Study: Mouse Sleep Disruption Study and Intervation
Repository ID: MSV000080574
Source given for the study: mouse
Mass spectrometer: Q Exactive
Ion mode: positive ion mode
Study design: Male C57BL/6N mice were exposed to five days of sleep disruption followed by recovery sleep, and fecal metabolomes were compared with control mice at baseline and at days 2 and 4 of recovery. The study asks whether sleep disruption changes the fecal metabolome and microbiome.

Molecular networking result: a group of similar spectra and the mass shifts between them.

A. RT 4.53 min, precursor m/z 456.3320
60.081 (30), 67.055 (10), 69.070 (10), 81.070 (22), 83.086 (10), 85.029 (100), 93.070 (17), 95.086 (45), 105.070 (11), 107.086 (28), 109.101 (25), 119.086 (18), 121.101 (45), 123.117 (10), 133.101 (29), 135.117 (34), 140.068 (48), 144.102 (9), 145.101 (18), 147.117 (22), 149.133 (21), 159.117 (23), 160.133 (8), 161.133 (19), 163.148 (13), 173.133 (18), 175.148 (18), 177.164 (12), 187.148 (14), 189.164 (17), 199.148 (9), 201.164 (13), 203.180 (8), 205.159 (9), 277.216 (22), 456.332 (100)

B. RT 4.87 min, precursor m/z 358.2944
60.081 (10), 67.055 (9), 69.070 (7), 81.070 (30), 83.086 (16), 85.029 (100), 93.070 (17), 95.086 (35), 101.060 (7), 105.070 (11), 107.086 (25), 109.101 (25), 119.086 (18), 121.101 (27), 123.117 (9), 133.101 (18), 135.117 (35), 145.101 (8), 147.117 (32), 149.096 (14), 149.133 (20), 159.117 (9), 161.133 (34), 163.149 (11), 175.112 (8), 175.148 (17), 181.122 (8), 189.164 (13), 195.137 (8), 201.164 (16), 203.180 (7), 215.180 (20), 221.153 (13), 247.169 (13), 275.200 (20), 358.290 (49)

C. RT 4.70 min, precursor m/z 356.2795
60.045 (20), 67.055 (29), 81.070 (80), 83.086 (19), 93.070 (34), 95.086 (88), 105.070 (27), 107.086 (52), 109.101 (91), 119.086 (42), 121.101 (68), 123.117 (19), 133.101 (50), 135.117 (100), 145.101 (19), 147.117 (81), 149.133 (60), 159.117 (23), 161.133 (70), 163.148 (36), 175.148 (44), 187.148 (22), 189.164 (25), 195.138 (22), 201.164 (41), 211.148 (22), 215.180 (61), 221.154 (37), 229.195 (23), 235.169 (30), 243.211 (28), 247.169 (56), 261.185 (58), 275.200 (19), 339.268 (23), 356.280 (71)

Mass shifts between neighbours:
A - B: 98.038 (+C5H6O2)
B - C: 2.015 (+H2)

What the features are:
A: Level 3: CAR 18:2;O2 | C25H45NO6 | [M+H]+.
B: Lipid: CAR 13:0 (C20H39NO4, [M+H]+).
C: Ion formula probably C20H38NO4+.
